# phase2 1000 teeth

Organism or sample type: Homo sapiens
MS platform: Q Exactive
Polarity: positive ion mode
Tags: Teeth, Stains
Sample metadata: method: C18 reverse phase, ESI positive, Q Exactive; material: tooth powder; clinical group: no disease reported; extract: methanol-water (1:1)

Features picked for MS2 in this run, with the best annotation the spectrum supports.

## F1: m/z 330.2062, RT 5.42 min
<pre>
(151.1117 m/z, 16) "C10H15O+ (loss of C10H13NO2)"
(164.0705 m/z, 17) "C9H10NO2+ (loss of C11H18O)"
(180.1018 m/z, 9) "C10H14NO2+ (loss of C10H14O)"
(192.1018 m/z, 100) "C11H14NO2+ (loss of C9H14O)"
(330.2061 m/z, 21) "precursor"
</pre>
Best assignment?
The ion is C20H28NO3+.

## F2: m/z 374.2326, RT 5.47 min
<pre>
(106.0649 m/z, 54) "C7H8N+"
(120.0806 m/z, 7) "C8H10N+"
(121.1009 m/z, 13) "C9H13+"
(194.1172 m/z, 21) "C11H16NO2+ (loss of C11H16O2)"
(206.1173 m/z, 100) "C12H16NO2+ (loss of C10H16O2)"
(286.1794 m/z, 8) "C18H24NO2+ (loss of C4H8O2)"
(374.2321 m/z, 45) "precursor"
</pre>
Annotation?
The ion is C22H32NO4+.

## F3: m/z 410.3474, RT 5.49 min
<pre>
(81.0700 m/z, 5) "C6H9+"
(84.0445 m/z, 15)
(85.1012 m/z, 19) "C6H13+"
(89.0597 m/z, 100)
(95.0855 m/z, 5) "C7H11+"
(102.0551 m/z, 12)
(109.1012 m/z, 4) "C8H13+"
(130.0500 m/z, 33)
(133.0859 m/z, 68)
(148.0605 m/z, 34)
(151.0963 m/z, 5) "C6H15O4+"
(177.1121 m/z, 10)
(177.1274 m/z, 14) "C12H17O+"
(178.1310 m/z, 12)
(195.1230 m/z, 4) "C8H19O5+"
(208.1410 m/z, 4)
(239.1491 m/z, 37) "C10H23O6+ (loss of C11H25N)"
(393.3212 m/z, 29) "C21H45O6+ (loss of NH3)"
</pre>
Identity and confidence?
The ion is C21H48NO6+.

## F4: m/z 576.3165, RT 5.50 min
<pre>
(87.0441 m/z, 60) "C4H7O2+"
(113.0597 m/z, 100) "C6H9O2+"
(135.0804 m/z, 12) "C9H11O+"
(161.0962 m/z, 7) "C11H13O+"
(265.1433 m/z, 16) "C15H21O4+"
(291.1587 m/z, 36) "C17H23O4+"
(309.1692 m/z, 13) "C17H25O5+"
(335.1851 m/z, 5) "C19H27O5+"
</pre>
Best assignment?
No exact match. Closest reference: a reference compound, C=C(C)C(=O)OCCOCCOCCOc1ccc(C(C)(C)c2ccc(OCCOCCOCCOC(=O)C(=C)C)cc2)cc1 ([M+NH4]+ 646.3586), shifted by -70.0419 (-C4H6O). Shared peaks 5, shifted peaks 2. Ion C31H46NO9+, neutral C31H42O9. Treat the relationship as a lead only.

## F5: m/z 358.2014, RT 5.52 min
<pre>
(83.0855 m/z, 4) "C6H11+"
(93.0698 m/z, 4) "C7H9+"
(95.0854 m/z, 3) "C7H11+"
(97.0647 m/z, 16) "C6H9O+"
(107.0853 m/z, 7) "C8H11+"
(109.1010 m/z, 4) "C8H13+"
(121.1010 m/z, 9) "C9H13+"
(135.1166 m/z, 10) "C10H15+"
(150.0547 m/z, 21) "C8H8NO2+"
(178.0860 m/z, 66) "C10H12NO2+ (loss of C11H16O2)"
(181.1220 m/z, 7) "C11H17O2+ (loss of C10H11NO2)"
(192.1015 m/z, 4) "C11H14NO2+ (loss of C10H14O2)"
(244.0965 m/z, 15) "C14H14NO3+ (loss of C7H14O)"
(300.1948 m/z, 9) "C19H26NO2+ (loss of C2H2O2)"
(312.1590 m/z, 15) "C19H22NO3+ (loss of C2H6O)"
(328.1902 m/z, 5) "C20H26NO3+ (loss of CH2O)"
(330.2061 m/z, 3) "C20H28NO3+ (loss of CO)"
(358.2009 m/z, 100) "precursor"
</pre>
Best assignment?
The ion is C21H28NO4+.

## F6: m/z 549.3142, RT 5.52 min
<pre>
(83.0856 m/z, 9) "C6H11+"
(87.0441 m/z, 5) "C4H7O2+"
(88.0393 m/z, 1) "C3H6NO2+"
(107.0855 m/z, 2) "C8H11+"
(113.0597 m/z, 12) "C6H9O2+"
(125.0959 m/z, 2) "C8H13O+"
(147.0805 m/z, 3) "C10H11O+"
(169.1223 m/z, 13) "C10H17O2+"
(191.1065 m/z, 2) "C12H15O2+"
(212.1645 m/z, 1) "C12H22NO2+"
(251.1739 m/z, 1) "C12H24N2NaO2+"
(255.1695 m/z, 1) "C13H23N2O3+"
(277.1521 m/z, 1) "C13H22N2NaO3+"
(319.1986 m/z, 2) "C16H28N2NaO3+"
(321.1783 m/z, 11) "C15H26N2NaO4+"
(363.2255 m/z, 1) "C18H32N2NaO4+ (loss of C9H14O4)"
(407.2154 m/z, 14) "C19H32N2NaO6+ (loss of C8H14O2)"
(461.2997 m/z, 2)
(463.2778 m/z, 20) "C23H40N2NaO6+ (loss of C4H6O2)"
(505.3263 m/z, 2) "C26H46N2NaO6+ (loss of CO2)"
(549.3144 m/z, 100) "precursor"
</pre>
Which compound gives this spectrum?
C27H46N2NaO8+; most likely C27H46N2O8 as [M+Na]+. No structure assigned. Likely class: Carboxylic acids and derivatives.

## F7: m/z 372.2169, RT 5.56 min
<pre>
(104.0494 m/z, 4) "C7H6N+"
(106.0650 m/z, 5) "C7H8N+"
(135.1167 m/z, 50) "C10H15+"
(146.0600 m/z, 7) "C9H8NO+"
(192.1019 m/z, 7) "C11H14NO2+ (loss of C11H16O2)"
(256.1694 m/z, 22) "C17H22NO+ (loss of C5H8O3)"
(283.2627 m/z, 4)
(284.1642 m/z, 100) "C18H22NO2+ (loss of C4H8O2)"
(372.2168 m/z, 24) "precursor"
</pre>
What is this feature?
The ion is C22H30NO4+.

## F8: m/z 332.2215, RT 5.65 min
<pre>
(91.0542 m/z, 4) "C7H7+"
(95.0854 m/z, 2) "C7H11+"
(107.0856 m/z, 1) "C8H11+"
(109.1012 m/z, 2) "C8H13+"
(120.0808 m/z, 4) "C8H10N+"
(132.0808 m/z, 1) "C9H10N+"
(134.0598 m/z, 2) "C8H8NO+ (loss of C12H22O2)"
(135.1049 m/z, 1)
(135.1158 m/z, 1) "C10H15+ (loss of C10H15NO3)"
(152.0706 m/z, 4) "C8H10NO2+ (loss of C12H20O)"
(158.0963 m/z, 2) "C11H12N+ (loss of C9H18O3)"
(164.0706 m/z, 3) "C9H10NO2+ (loss of C11H20O)"
(175.0989 m/z, 2)
(178.0861 m/z, 3) "C10H12NO2+ (loss of C10H18O)"
(179.0941 m/z, 6) "C10H13NO2+•"
(180.1018 m/z, 11) "C10H14NO2+ (loss of C10H16O)"
(192.1018 m/z, 27) "C11H14NO2+ (loss of C9H16O)"
(202.0863 m/z, 2) "C12H12NO2+ (loss of C8H18O)"
(216.1020 m/z, 4) "C13H14NO2+ (loss of C7H16O)"
(220.0964 m/z, 1) "C12H14NO3+ (loss of C8H16)"
(222.1125 m/z, 2) "C12H16NO3+ (loss of C8H14)"
(230.1176 m/z, 1) "C14H16NO2+ (loss of C6H14O)"
(240.2679 m/z, 2)
(248.1279 m/z, 13) "C14H18NO3+ (loss of C6H12)"
(314.2121 m/z, 2) "C20H28NO2+ (loss of H2O)"
(332.2218 m/z, 100) "precursor"
</pre>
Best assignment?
The ion is C20H30NO3+.

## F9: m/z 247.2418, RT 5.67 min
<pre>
(79.0544 m/z, 11) "C6H7+ (loss of C12H24)"
(81.0700 m/z, 25) "C6H9+ (loss of C12H22)"
(83.0857 m/z, 6) "C6H11+ (loss of C12H20)"
(93.0699 m/z, 20) "C7H9+ (loss of C11H22)"
(95.0855 m/z, 28) "C7H11+ (loss of C11H20)"
(97.0648 m/z, 11)
(97.1011 m/z, 5) "C7H13+ (loss of C11H18)"
(107.0855 m/z, 24) "C8H11+ (loss of C10H20)"
(109.1012 m/z, 19) "C8H13+ (loss of C10H18)"
(111.1167 m/z, 2) "C8H15+ (loss of C10H16)"
(121.1012 m/z, 39) "C9H13+ (loss of C9H18)"
(123.1168 m/z, 10) "C9H15+ (loss of C9H16)"
(124.0870 m/z, 17)
(133.0648 m/z, 38)
(135.0807 m/z, 2)
(135.1168 m/z, 42) "C10H15+ (loss of C8H16)"
(137.1322 m/z, 4) "C10H17+ (loss of C8H14)"
(149.1326 m/z, 29) "C11H17+ (loss of C7H14)"
(151.1480 m/z, 6) "C11H19+ (loss of C7H12)"
(163.1481 m/z, 20) "C12H19+ (loss of C6H12)"
(165.1640 m/z, 5) "C12H21+ (loss of C6H10)"
(177.1638 m/z, 14) "C13H21+ (loss of C5H10)"
(191.1792 m/z, 11) "C14H23+ (loss of C4H8)"
(205.1953 m/z, 5) "C15H25+ (loss of C3H6)"
(247.2420 m/z, 100) "precursor"
</pre>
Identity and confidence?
The ion is C18H31+.

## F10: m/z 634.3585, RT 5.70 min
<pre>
(101.0598 m/z, 91) "C5H9O2+"
(113.0597 m/z, 100) "C6H9O2+"
(135.0805 m/z, 6) "C9H11O+"
(158.0962 m/z, 6) "C11H12N+"
(161.0962 m/z, 7) "C11H13O+"
(191.1069 m/z, 5) "C12H15O2+"
(246.1487 m/z, 6) "C15H20NO2+"
(291.1588 m/z, 8) "C17H23O4+"
(323.1851 m/z, 10) "C18H27O5+"
(335.1846 m/z, 12) "C19H27O5+"
</pre>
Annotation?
C34H52NO10+; most likely C34H48O10 as [M+NH4]+. No structure assigned.
Ranked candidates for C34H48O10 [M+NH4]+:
- C=C(C)C(=O)OCCOCCOCCOc1ccc(C(C)(C)c2ccc(OCCOCCOCCOC(=O)CC)cc2)cc1 (in silico), p=0.11
- not listed, p=0.89

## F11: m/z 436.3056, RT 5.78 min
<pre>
(83.0857 m/z, 8) "C6H11+"
(101.0597 m/z, 100) "C5H9O2+"
(152.0706 m/z, 11) "C8H10NO2+"
(390.2637 m/z, 18) "C23H36NO4+ (loss of C2H6O)"
(436.3043 m/z, 14) "precursor"
</pre>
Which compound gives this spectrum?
The ion is C25H42NO5+.

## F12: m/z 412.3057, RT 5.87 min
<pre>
(81.0701 m/z, 9) "C6H9+"
(83.0856 m/z, 5) "C6H11+"
(84.0445 m/z, 43) "C4H6NO+"
(86.0965 m/z, 40) "C5H12N+"
(91.0542 m/z, 10) "C7H7+"
(95.0855 m/z, 9) "C7H11+"
(102.0550 m/z, 32) "C4H8NO2+"
(109.1011 m/z, 6) "C8H13+"
(113.0598 m/z, 7) "C6H9O2+"
(121.1009 m/z, 5) "C9H13+"
(123.1165 m/z, 11) "C9H15+"
(130.0499 m/z, 100) "C5H8NO3+"
(132.1017 m/z, 16) "C6H14NO2+"
(148.0604 m/z, 98) "C5H10NO4+"
(184.1336 m/z, 5) "C10H18NO2+"
(202.1076 m/z, 16) "C9H16NO4+"
(283.2624 m/z, 12) "C18H35O2+ (loss of C5H7NO3)"
(312.2530 m/z, 27) "C18H34NO3+ (loss of C5H8O2)"
(312.2894 m/z, 6) "C19H38NO2+ (loss of C4H4O3)"
(320.2577 m/z, 10) "C20H34NO2+ (loss of C3H8O3)"
(340.3210 m/z, 8) "C21H42NO2+ (loss of C2O3)"
(344.2264 m/z, 6)
(366.3372 m/z, 12)
</pre>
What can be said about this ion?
C23H42NO5+; most likely C23H41NO5 as [M+H]+. No structure assigned. Likely class: Carboxylic acids and derivatives.

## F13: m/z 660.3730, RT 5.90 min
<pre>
(83.0493 m/z, 10) "C5H7O+"
(113.0597 m/z, 100) "C6H9O2+"
(127.0753 m/z, 39) "C7H11O2+"
(135.0804 m/z, 5) "C9H11O+"
(305.1743 m/z, 9) "C18H25O4+"
(494.2551 m/z, 6)
</pre>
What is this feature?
Level 3: related to the [M+NH4]+ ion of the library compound, C=C(C)C(=O)OCCOCCOCCOc1ccc(C(C)(C)c2ccc(OCCOCCOCCOC(=O)C(=C)C)cc2)cc1, with +CH2 (+14.0157 Da). (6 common, 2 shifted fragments) Formula C36H50O10, [M+NH4]+. The scaffold is a hypothesis.

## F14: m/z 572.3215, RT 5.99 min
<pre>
(83.0493 m/z, 21) "C5H7O+"
(113.0597 m/z, 100) "C6H9O2+"
(127.0753 m/z, 48) "C7H11O2+"
(135.0804 m/z, 12) "C9H11O+"
(161.0962 m/z, 7) "C11H13O+"
(291.1587 m/z, 39) "C17H23O4+"
(305.1742 m/z, 18) "C18H25O4+"
(531.2603 m/z, 8)
(554.4576 m/z, 5)
</pre>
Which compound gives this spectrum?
C32H46NO8+; most likely C32H42O8 as [M+NH4]+. No structure assigned. Likely class: Benzene and substituted derivatives.

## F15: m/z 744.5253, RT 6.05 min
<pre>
(81.0700 m/z, 18) "C6H9+"
(95.0855 m/z, 25) "C7H11+"
(97.0648 m/z, 12) "C6H9O+"
(107.0855 m/z, 32) "C8H11+"
(109.1011 m/z, 27) "C8H13+"
(121.1011 m/z, 23) "C9H13+"
(125.0597 m/z, 31) "C7H9O2+"
(125.0960 m/z, 21) "C8H13O+"
(127.0752 m/z, 16) "C7H11O2+"
(137.0960 m/z, 12) "C9H13O+"
(137.1324 m/z, 13) "C10H17+"
(143.0702 m/z, 100) "C7H11O3+"
(149.1325 m/z, 16) "C11H17+"
(155.1430 m/z, 13) "C10H19O+"
(167.1429 m/z, 15) "C11H19O+"
(171.1018 m/z, 16) "C9H15O3+"
(177.1637 m/z, 23) "C13H21+"
(183.1015 m/z, 90) "C10H15O3+"
(195.1380 m/z, 14) "C12H19O2+"
(195.1742 m/z, 21) "C13H23O+"
(241.1433 m/z, 24) "C13H21O4+"
(281.1745 m/z, 13) "C16H25O4+"
(301.2159 m/z, 15) "C20H29O2+"
(319.2264 m/z, 27) "C20H31O3+"
(337.2370 m/z, 55) "C20H33O4+"
(355.2479 m/z, 79) "C20H35O5+"
(373.2584 m/z, 53) "C20H37O6+"
(727.4991 m/z, 20) "C40H71O11+ (loss of NH3)"
</pre>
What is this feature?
The ion is C40H74NO11+.

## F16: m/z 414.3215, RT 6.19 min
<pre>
(81.0699 m/z, 7) "C6H9+"
(84.0445 m/z, 42) "C4H6NO+"
(95.0853 m/z, 10) "C7H11+"
(100.0756 m/z, 7)
(102.0549 m/z, 27) "C4H8NO2+"
(111.1169 m/z, 4) "C8H15+"
(119.0856 m/z, 12) "C9H11+"
(130.0499 m/z, 94) "C5H8NO3+"
(148.0604 m/z, 100) "C5H10NO4+"
(328.1916 m/z, 8)
</pre>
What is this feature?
[M+H]+ of Glu-C18:0 (C23H43NO5); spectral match. CCCCCCCCCCCCCCCCCC(=O)NC(CCC(=O)O)C(=O)O Chain, branch and double-bond positions are not determined.

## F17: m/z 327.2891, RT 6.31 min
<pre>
(79.0545 m/z, 12) "C6H7+"
(81.0700 m/z, 86) "C6H9+"
(83.0857 m/z, 75) "C6H11+"
(85.1013 m/z, 41) "C6H13+"
(93.0699 m/z, 19) "C7H9+"
(95.0855 m/z, 100) "C7H11+"
(97.0648 m/z, 13) "C6H9O+"
(97.1012 m/z, 94) "C7H13+"
(107.0855 m/z, 15) "C8H11+"
(109.1012 m/z, 47) "C8H13+"
(111.1168 m/z, 48) "C8H15+"
(119.0855 m/z, 14) "C9H11+"
(121.1011 m/z, 39) "C9H13+"
(123.1168 m/z, 32) "C9H15+"
(125.1324 m/z, 18)
(133.1012 m/z, 21) "C10H13+ (loss of C10H26O3)"
(135.1168 m/z, 19) "C10H15+ (loss of C10H24O3)"
(137.1324 m/z, 23) "C10H17+ (loss of C10H22O3)"
(141.1273 m/z, 14) "C9H17O+ (loss of C11H22O2)"
(147.1169 m/z, 17) "C11H15+ (loss of C9H24O3)"
(155.1430 m/z, 31) "C10H19O+ (loss of C10H20O2)"
(161.1323 m/z, 17) "C12H17+ (loss of C8H22O3)"
(175.1484 m/z, 15) "C13H19+ (loss of C7H20O3)"
(179.1428 m/z, 11) "C12H19O+ (loss of C8H20O2)"
(191.1797 m/z, 10)
(273.2575 m/z, 30) "C20H33+ (loss of 3 H2O)"
(281.2835 m/z, 19)
(291.2676 m/z, 29) "C20H35O+ (loss of 2 H2O)"
</pre>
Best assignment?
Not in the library, but it fragments like FA 20:2 offset by +18.0106 = +H2O. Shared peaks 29, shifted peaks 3. That gives C20H39O3+. Reads as water added: a hydrated form, or a less dehydrated ion of the same compound. The scaffold is a hypothesis.

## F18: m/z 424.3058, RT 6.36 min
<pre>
(81.0700 m/z, 14) "C6H9+"
(95.0852 m/z, 17) "C7H11+"
(107.0855 m/z, 24) "C8H11+"
(109.1012 m/z, 58) "C8H13+"
(119.0857 m/z, 21) "C9H11+"
(121.0648 m/z, 18) "C8H9O+"
(121.1011 m/z, 21) "C9H13+"
(123.1167 m/z, 20) "C9H15+"
(133.1012 m/z, 52) "C10H13+"
(135.1169 m/z, 14) "C10H15+"
(137.0962 m/z, 64) "C9H13O+"
(147.1165 m/z, 25) "C11H15+"
(149.1325 m/z, 54) "C11H17+"
(151.1118 m/z, 55) "C10H15O+"
(153.0908 m/z, 16) "C9H13O2+"
(155.1064 m/z, 25) "C9H15O2+"
(161.0962 m/z, 72) "C11H13O+"
(163.1116 m/z, 51) "C11H15O+"
(179.1067 m/z, 100) "C11H15O2+"
(189.1639 m/z, 74) "C14H21+"
(202.1353 m/z, 15) "C14H18O+•"
(207.1745 m/z, 21) "C14H23O+"
(217.1589 m/z, 46) "C15H21O+"
(219.1744 m/z, 26) "C15H23O+"
(220.1821 m/z, 14) "C15H24O+•"
(235.1695 m/z, 42) "C15H23O2+ (loss of C9H19NO3)"
(371.2948 m/z, 18)
(407.3165 m/z, 15)
</pre>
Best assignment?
The ion is C24H42NO5+.

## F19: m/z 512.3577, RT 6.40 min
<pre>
(81.0710 m/z, 11)
(83.0867 m/z, 14)
(97.1012 m/z, 6) "C7H13+"
(102.0914 m/z, 8)
(107.0856 m/z, 5) "C8H11+"
(109.0648 m/z, 6) "C7H9O+"
(109.1012 m/z, 20) "C8H13+"
(123.1168 m/z, 45) "C9H15+"
(133.1012 m/z, 5) "C10H13+"
(151.1118 m/z, 43) "C10H15O+"
(225.1486 m/z, 9) "C13H21O3+"
(235.1330 m/z, 38) "C14H19O3+"
(253.1433 m/z, 11) "C14H21O4+"
(311.2939 m/z, 21) "C20H39O2+"
(368.3525 m/z, 35) "C23H46NO2+ (loss of C5H4O5)"
(381.2269 m/z, 5) "C21H33O6+ (loss of C7H17NO)"
(477.3212 m/z, 100) "C28H45O6+ (loss of H2O + NH3)"
(495.3309 m/z, 5) "C28H47O7+ (loss of NH3)"
(512.3547 m/z, 4) "precursor"
</pre>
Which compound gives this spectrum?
The ion is C28H50NO7+.

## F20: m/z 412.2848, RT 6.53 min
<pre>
(85.1013 m/z, 7) "C6H13+"
(107.0492 m/z, 5) "C7H7O+"
(120.0809 m/z, 5) "C8H10N+"
(135.0803 m/z, 30) "C9H11O+"
(163.1116 m/z, 6) "C11H15O+"
(193.1235 m/z, 7)
(212.1069 m/z, 13) "C14H14NO+"
(261.2211 m/z, 35) "C18H29O+ (loss of C8H9NO2)"
(268.1693 m/z, 100) "C18H22NO+ (loss of C8H16O2)"
(269.1742 m/z, 4)
(300.1590 m/z, 12) "C18H22NO3+ (loss of C8H16)"
(324.2319 m/z, 32) "C22H30NO+ (loss of C4H8O2)"
(356.2221 m/z, 78) "C22H30NO3+ (loss of C4H8)"
</pre>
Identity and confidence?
C26H38NO3+; most likely C26H37NO3 as [M+H]+. No structure assigned.

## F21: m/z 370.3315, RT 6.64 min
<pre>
(81.0702 m/z, 7) "C6H9+"
(86.0965 m/z, 100) "C5H12N+"
(95.0854 m/z, 8) "C7H11+"
(100.0756 m/z, 7) "C5H10NO+"
(109.1012 m/z, 6) "C8H13+"
(113.0596 m/z, 7) "C6H9O2+"
(116.1069 m/z, 7) "C6H14NO+"
(123.1169 m/z, 6) "C9H15+"
(132.1019 m/z, 69) "C6H14NO2+"
(137.9059 m/z, 6)
(154.0777 m/z, 21)
(155.0811 m/z, 25)
(196.9339 m/z, 7)
(214.9456 m/z, 9)
(273.9675 m/z, 4)
(274.9807 m/z, 6)
(275.9846 m/z, 8)
(335.2941 m/z, 7) "C22H39O2+ (loss of H2O + NH3)"
</pre>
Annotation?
C22H44NO3+; most likely C22H43NO3 as [M+H]+. No structure assigned. Likely class: Carboxylic acids and derivatives.
Ranked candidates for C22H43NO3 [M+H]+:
- Leu-C16:0, CCCCCCCCCCCCCCCC(=O)NC(CC(C)C)C(=O)O, p=0.30
- N-Palmitoyl isoleucine, CCCCCCCCCCCCCCCC(=O)NC(C(=O)O)C(C)CC, p=0.09
- not listed, p=0.61

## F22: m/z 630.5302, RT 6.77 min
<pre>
(81.0700 m/z, 12) "C6H9+"
(83.0856 m/z, 6) "C6H11+"
(93.0699 m/z, 8) "C7H9+"
(95.0855 m/z, 10) "C7H11+"
(97.1012 m/z, 5) "C7H13+"
(107.0855 m/z, 6) "C8H11+"
(109.1012 m/z, 31) "C8H13+"
(111.0805 m/z, 5) "C7H11O+"
(119.0855 m/z, 5) "C9H11+"
(121.1010 m/z, 7) "C9H13+"
(125.0961 m/z, 5) "C8H13O+"
(133.1010 m/z, 6) "C10H13+"
(135.1167 m/z, 9) "C10H15+"
(137.0960 m/z, 5) "C9H13O+"
(149.1324 m/z, 15) "C11H17+"
(151.1117 m/z, 7) "C10H15O+"
(155.1066 m/z, 44) "C9H15O2+"
(159.1169 m/z, 6) "C12H15+"
(173.1172 m/z, 100) "C9H17O3+"
(177.1271 m/z, 6) "C12H17O+"
(189.1122 m/z, 6) "C9H17O4+"
(195.1378 m/z, 34) "C12H19O2+"
(213.1484 m/z, 22) "C12H21O3+"
(265.2525 m/z, 4) "C18H33O+"
(277.2158 m/z, 47) "C18H29O2+"
(295.2263 m/z, 30) "C18H31O3+"
</pre>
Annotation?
The ion is C36H72NO7+. This ion alone may not settle the call.
